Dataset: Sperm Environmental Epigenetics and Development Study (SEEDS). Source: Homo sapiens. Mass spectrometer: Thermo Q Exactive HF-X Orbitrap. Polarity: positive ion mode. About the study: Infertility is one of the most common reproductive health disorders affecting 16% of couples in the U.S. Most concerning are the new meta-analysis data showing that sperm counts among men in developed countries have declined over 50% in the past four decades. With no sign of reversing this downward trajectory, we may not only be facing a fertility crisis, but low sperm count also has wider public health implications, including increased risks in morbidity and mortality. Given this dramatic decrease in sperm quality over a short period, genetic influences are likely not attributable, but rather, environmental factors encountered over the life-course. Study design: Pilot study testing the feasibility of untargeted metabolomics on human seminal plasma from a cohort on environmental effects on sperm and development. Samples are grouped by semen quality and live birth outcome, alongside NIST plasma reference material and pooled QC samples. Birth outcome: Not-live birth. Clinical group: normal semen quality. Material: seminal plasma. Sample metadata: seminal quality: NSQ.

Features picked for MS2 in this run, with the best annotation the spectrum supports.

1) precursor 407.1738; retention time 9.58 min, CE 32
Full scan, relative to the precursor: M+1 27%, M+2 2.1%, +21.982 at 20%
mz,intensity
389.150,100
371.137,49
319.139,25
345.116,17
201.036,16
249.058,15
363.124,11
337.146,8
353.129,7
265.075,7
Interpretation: Unassigned.

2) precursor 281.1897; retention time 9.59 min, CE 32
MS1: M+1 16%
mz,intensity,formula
281.190,100,C20H25O+ precursor
263.179,14,C20H23+ (H2O lost)
183.117,11,C14H15+ (C6H10O lost)
169.101,10,C13H13+
181.101,6,C14H13+
155.086,5,C12H11+
223.148,5,C17H19+ (C3H6O lost)
197.132,5,C15H17+ (C5H8O lost)
199.112,5,C14H15O+ (C6H10 lost)
207.117,5,C16H15+ (C4H10O lost)
Interpretation: The ion is C20H25O+.

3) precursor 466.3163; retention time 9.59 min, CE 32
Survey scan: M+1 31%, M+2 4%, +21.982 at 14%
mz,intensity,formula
466.317,100,C26H44NO6+ precursor
350.232,17,C20H32NO4+
184.097,13,C9H14NO3+
420.311,11,C25H42NO4+ (CH2O2 lost)
448.302,10,
138.091,9,C8H12NO+
304.226,8,C19H30NO2+
81.070,7,C6H9+
402.301,7,C25H40NO3+ (CH2O2 + H2O lost)
420.162,4,
Interpretation: The ion is C26H44NO6+.

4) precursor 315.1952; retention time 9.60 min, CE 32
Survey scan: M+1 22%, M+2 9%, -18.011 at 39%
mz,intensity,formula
315.195,100,C20H27O3+ precursor
297.185,51,C20H25O2+ (H2O lost)
279.174,15,C20H23O+ (2 H2O lost)
199.112,12,C14H15O+
169.100,11,
257.154,11,C17H21O2+ (C3H6O lost)
131.086,10,C10H11+
157.101,9,C12H13+
187.112,9,C13H15O+
171.117,9,C13H15+
Interpretation: The ion is C20H27O3+.

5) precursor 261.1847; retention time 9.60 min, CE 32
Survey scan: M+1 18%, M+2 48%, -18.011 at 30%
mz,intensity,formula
261.184,100,C17H25O2+ precursor
119.086,21,C9H11+
145.065,19,C10H9O+
133.101,18,C10H13+
159.117,17,C12H15+
105.070,16,C8H9+
95.086,16,C7H11+
121.101,15,C9H13+
243.182,14,
145.102,14,C11H13+
Interpretation: The ion is C17H25O2+.

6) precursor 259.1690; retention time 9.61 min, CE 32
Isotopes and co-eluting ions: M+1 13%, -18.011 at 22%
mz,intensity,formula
259.169,100,C17H23O2+ precursor
131.086,28,C10H11+
145.101,27,C11H13+
117.070,11,C9H9+
143.086,11,C11H11+
157.101,9,C12H13+
245.045,7,
241.160,6,
223.149,6,C17H19+ (2 H2O lost)
91.055,5,C7H7+
Interpretation: The ion is C17H23O2+.

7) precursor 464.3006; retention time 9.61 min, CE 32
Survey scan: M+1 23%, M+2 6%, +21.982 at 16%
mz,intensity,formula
464.301,100,C26H42NO6+ precursor
348.217,25,C20H30NO4+
81.070,8,C6H9+
302.211,6,C19H28NO2+
418.297,5,C25H40NO4+ (CH2O2 lost)
222.148,5,C13H20NO2+
165.079,5,C9H11NO2+•
176.144,4,C12H18N+
446.298,4,
221.141,4,
Interpretation: The ion is C26H42NO6+.

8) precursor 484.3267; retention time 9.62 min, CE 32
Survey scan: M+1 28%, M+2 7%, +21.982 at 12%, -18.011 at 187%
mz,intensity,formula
466.317,100,C26H44NO6+ (H2O lost)
184.099,24,
448.306,11,C26H42NO5+ (2 H2O lost)
402.303,11,
81.070,10,C6H9+
138.092,10,C8H12NO+
263.201,9,C17H27O2+
420.308,9,
135.117,8,C10H15+
114.066,7,
Interpretation: C26H46NO7+; most likely C26H45NO7 as [M+H]+. No structure assigned.

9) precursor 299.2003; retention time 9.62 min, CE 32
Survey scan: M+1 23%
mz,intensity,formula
299.200,100,C20H27O2+ precursor
281.189,13,C20H25O+ (H2O lost)
201.128,10,C14H17O+ (C6H10O lost)
171.117,9,C13H15+
143.086,9,C11H11+
159.117,7,C12H15+
157.101,6,C12H13+
183.118,6,C14H15+
131.085,6,C10H11+
145.101,5,C11H13+
Interpretation: The ion is C20H27O2+.

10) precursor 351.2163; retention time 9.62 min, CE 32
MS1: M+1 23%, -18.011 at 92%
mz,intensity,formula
315.196,100,C20H27O3+ (2 H2O lost)
333.205,92,C20H29O4+ (H2O lost)
297.185,81,C20H25O2+ (3 H2O lost)
279.173,32,
81.070,28,C6H9+
131.086,24,C10H11+
169.102,24,C13H13+
145.101,22,C11H13+
95.085,22,C7H11+
199.112,19,
Interpretation: C20H31O5+; most likely C20H30O5 as [M+H]+. No structure assigned.

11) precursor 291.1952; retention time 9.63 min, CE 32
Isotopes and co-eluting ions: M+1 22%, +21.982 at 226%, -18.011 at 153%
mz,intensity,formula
273.185,100,C18H25O2+ (H2O lost)
291.198,41,C18H27O3+ precursor
175.113,23,C12H15O+
145.102,20,C11H13+
218.868,17,
81.070,16,C6H9+
255.175,15,C18H23O+ (2 H2O lost)
245.191,15,C17H25O+ (CH2O2 lost)
131.086,15,C10H11+
119.086,14,C9H11+
Interpretation: The ion is C18H27O3+.
Ranked candidates for C18H26O3 [M+H]+: 0.19 Ecklonialactone A, CCC1OC(=O)CCCCC=CCC=CC2C1CC1OC12 | 0.03 CCC1OC2C3CC1C2C=CCC=CCCCCC(=O)O3 | 0.78 not listed

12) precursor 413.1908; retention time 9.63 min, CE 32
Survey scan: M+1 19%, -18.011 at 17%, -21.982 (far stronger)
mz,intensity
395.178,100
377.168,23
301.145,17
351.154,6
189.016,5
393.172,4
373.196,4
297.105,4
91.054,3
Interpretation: Unassigned.

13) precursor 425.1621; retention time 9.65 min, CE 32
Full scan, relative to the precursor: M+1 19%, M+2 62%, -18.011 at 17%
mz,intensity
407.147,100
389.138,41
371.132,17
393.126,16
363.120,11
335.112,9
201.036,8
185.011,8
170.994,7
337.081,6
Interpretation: Unassigned.

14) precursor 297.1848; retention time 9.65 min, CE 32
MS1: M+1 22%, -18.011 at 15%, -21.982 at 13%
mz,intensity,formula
297.185,100,C20H25O2+ precursor
279.174,18,C20H23O+ (H2O lost)
283.030,9,
169.101,7,C13H13+
199.111,7,C14H15O+ (C6H10O lost)
185.098,6,
261.165,6,
281.050,6,
195.117,5,C15H15+
181.101,5,C14H13+
Interpretation: The ion is C20H25O2+.

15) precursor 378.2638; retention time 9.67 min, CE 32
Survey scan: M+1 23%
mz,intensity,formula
378.264,100,C22H36NO4+ precursor
152.107,13,C9H14NO+
278.175,9,C16H24NO3+
138.092,8,C8H12NO+
151.099,5,C9H13NO+•
150.092,2,C9H12NO+
360.256,2,
107.072,2,C7H9N+•
264.161,1,
251.186,1,
Interpretation: The ion is C22H36NO4+.

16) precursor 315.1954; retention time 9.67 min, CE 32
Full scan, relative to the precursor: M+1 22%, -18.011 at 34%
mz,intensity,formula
315.196,100,C20H27O3+ precursor
297.185,49,C20H25O2+ (H2O lost)
279.174,16,C20H23O+ (2 H2O lost)
257.153,16,C17H21O2+ (C3H6O lost)
143.086,12,C11H11+
169.101,10,C13H13+
157.101,10,C12H13+
185.096,9,C13H13O+
199.112,9,C14H15O+
171.117,9,C13H15+
Interpretation: The ion is C20H27O3+.

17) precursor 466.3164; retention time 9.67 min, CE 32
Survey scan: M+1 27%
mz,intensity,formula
466.316,100,C26H44NO6+ precursor
420.310,11,C25H42NO4+ (CH2O2 lost)
448.306,7,C26H42NO5+ (H2O lost)
184.097,6,C9H14NO3+
402.300,6,C25H40NO3+ (CH2O2 + H2O lost)
138.091,5,C8H12NO+
350.232,4,C20H32NO4+
290.212,3,C18H28NO2+
81.070,2,C6H9+
304.228,2,C19H30NO2+
Interpretation: The ion is C26H44NO6+.

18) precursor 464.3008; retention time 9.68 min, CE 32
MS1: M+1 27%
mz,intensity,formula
464.301,100,C26H42NO6+ precursor
348.217,16,C20H30NO4+
418.295,7,C25H40NO4+ (CH2O2 lost)
222.149,5,C13H20NO2+
81.070,5,C6H9+
446.293,4,
302.210,3,
165.078,3,C9H11NO2+•
176.143,3,C12H18N+
221.142,2,C13H19NO2+•
Interpretation: The ion is C26H42NO6+.

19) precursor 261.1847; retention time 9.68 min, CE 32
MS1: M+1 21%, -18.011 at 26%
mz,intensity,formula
261.184,100,C17H25O2+ precursor
243.175,20,C17H23O+ (H2O lost)
119.085,18,C9H11+
133.102,16,C10H13+
159.117,14,C12H15+
225.165,13,C17H21+ (2 H2O lost)
95.086,12,C7H11+
105.070,12,C8H9+
145.101,11,C11H13+
185.132,10,C14H17+ (C3H8O2 lost)
Interpretation: The ion is C17H25O2+.

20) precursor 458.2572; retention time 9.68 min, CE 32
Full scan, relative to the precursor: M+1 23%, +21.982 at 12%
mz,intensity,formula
148.043,100,C5H10NO2S+
458.257,100,C23H40NO6S+ precursor
301.217,77,C20H29O2+
247.169,59,C16H23O2+
440.250,36,
319.228,26,C20H31O3+
275.201,23,C18H27O2+
159.117,23,C12H15+
81.070,20,C6H9+
132.011,19,C4H6NO2S+
Interpretation: The ion is C23H40NO6S+.
